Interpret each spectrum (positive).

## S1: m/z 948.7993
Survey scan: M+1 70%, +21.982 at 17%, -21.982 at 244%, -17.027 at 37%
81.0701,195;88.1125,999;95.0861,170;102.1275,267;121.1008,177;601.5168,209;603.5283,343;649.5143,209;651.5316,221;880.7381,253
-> Composition C61H106NO6+; not identified further. Class: Glycerolipids. Retention 1240 s. Collision energy 25.
Peak formulas, by exact mass: 880.7381 C56H98NO6+; 121.1008 C9H13+; 95.0861 C7H11+; 81.0701 C6H9+

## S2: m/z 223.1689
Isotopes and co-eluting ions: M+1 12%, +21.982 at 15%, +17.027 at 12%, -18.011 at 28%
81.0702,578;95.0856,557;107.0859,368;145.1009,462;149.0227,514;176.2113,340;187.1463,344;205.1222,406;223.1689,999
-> Composition C14H23O2+; not identified further. Retention 1360 s. Collision energy 25.
Peak formulas, by exact mass: 223.1689 C14H23O2+ precursor; 145.1009 C11H13+; 107.0859 C8H11+; 95.0856 C7H11+; 81.0702 C6H9+
Structure candidates for C14H22O2 [M+H]+, most likely first: 0.10 5,5,8-trimethyl-10-oxatricyclo[6.2.2.01,6]dodecan-9-one, CC12CCC3(CCCC(C)(C)C3C1)OC2=O; 0.06 CC1CCC2C(=O)CC(O)C3C(C12)C3(C)C; 0.84 other

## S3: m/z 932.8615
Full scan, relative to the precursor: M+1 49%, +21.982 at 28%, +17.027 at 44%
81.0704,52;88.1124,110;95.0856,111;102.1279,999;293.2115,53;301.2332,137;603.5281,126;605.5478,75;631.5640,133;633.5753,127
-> Composition C59H114NO6+; not identified further. Class: Glycerolipids. Retention 1231 s. Collision energy 25.
Peak formulas, by exact mass: 293.2115 C18H29O3+; 95.0856 C7H11+; 81.0704 C6H9+

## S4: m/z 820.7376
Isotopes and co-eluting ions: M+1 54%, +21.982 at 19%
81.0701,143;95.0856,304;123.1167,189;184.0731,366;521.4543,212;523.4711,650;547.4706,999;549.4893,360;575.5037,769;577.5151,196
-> Formula only (level 4): ion C51H98NO6+; adduct uncertain. Retention 1230 s. Collision energy 25.
Peak formulas, by exact mass: 575.5037 C37H67O4+; 549.4893 C35H65O4+; 547.4706 C35H63O4+; 523.4711 C33H63O4+; 184.0731 C9H12O4+•; 123.1167 C9H15+; 95.0856 C7H11+; 81.0701 C6H9+

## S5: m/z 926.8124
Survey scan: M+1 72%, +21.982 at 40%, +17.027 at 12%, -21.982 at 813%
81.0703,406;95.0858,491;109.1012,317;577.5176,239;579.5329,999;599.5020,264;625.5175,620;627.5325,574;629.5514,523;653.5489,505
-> Composition C57H109NNaO6+; not identified further. Another ion of the same compound would help confirm this. Retention 1216 s. Collision energy 25.
Peak formulas, by exact mass: 653.5489 C41H74NaO4+; 627.5325 C39H72NaO4+; 625.5175 C39H70NaO4+; 599.5020 C37H68NaO4+; 579.5329 C35H72NaO4+; 109.1012 C8H13+; 95.0858 C7H11+; 81.0703 C6H9+

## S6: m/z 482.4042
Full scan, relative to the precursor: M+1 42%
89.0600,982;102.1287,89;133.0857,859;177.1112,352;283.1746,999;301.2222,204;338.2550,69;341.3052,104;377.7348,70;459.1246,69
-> Ion C25H56NO7+, likely [M+NH4]+ of C25H52O7; structure open. Class: Organooxygen compounds. Retention 1186 s. Collision energy 25.
Peak formulas, by exact mass: 338.2550 C16H36NO6+; 283.1746 C12H27O7+
Structure candidates for C25H52O7 [M+NH4]+, most likely first: 0.28 CCCCCCCCCCCCCOCCOCCOCCOCCOCCOCCO; 0.06 CCCCCCCCCCCC(C)OCCOCCOCCOCCOCCOCCO (in silico); 0.66 other

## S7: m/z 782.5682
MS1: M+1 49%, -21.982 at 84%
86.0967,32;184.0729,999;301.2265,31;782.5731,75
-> Ion C44H81NO8P+, likely [M+H]+ of C44H80NO8P; structure open. Class: Glycerophospholipids. Retention 1360 s. Collision energy 25.
Peak formulas, by exact mass: 782.5731 C44H81NO8P+ precursor; 184.0729 C5H15NO4P+

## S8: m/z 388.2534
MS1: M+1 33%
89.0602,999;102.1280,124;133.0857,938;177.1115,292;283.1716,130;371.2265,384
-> [M+NH4]+ of C16H34O9: Octaethylene glycol, OCCOCCOCCOCCOCCOCCOCCOCCO, or an isomer much like it. Class: Organooxygen compounds. Retention 1191 s. Collision energy 25.
Peak formulas, by exact mass: 177.1115 C8H17O4+; 133.0857 C6H13O3+; 89.0602 C4H9O2+
Structure candidates for C16H34O9 [M+NH4]+, most likely first: 0.45 Octaethylene glycol, OCCOCCOCCOCCOCCOCCOCCOCCO; 0.55 other

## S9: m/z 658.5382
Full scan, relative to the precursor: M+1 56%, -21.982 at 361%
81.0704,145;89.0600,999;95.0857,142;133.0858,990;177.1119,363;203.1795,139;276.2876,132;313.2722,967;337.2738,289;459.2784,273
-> Composition C39H73NNaO5+; not identified further. Another ion of the same compound would help confirm this. Retention 1217 s. Collision energy 25.
Peak formulas, by exact mass: 337.2738 C21H37O3+; 203.1795 C15H23+; 95.0857 C7H11+; 81.0704 C6H9+

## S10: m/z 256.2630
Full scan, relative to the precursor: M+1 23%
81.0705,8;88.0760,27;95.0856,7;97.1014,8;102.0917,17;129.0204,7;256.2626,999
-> Composition C16H34NO+; not identified further. Class: Fatty Acyls. Retention 1198 s. Collision energy 25.
Peak formulas, by exact mass: 256.2626 C16H34NO+ precursor; 102.0917 C5H12NO+; 97.1014 C7H13+; 95.0856 C7H11+; 88.0760 C4H10NO+; 81.0705 C6H9+

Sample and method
Organism or sample type: Mus musculus
Instrument: Thermo Q Exactive Plus Orbitrap
Run details: treatment: 24 h fasting then N-acetylcysteine; method: positive mode, reversed phase C18; genotype: wild type; time: 3 h NAC; material: liver; chromatography: Reversed phase; ACQUITY UPLC CSH C18 (100 x 2.1mm,1.7um)
Study: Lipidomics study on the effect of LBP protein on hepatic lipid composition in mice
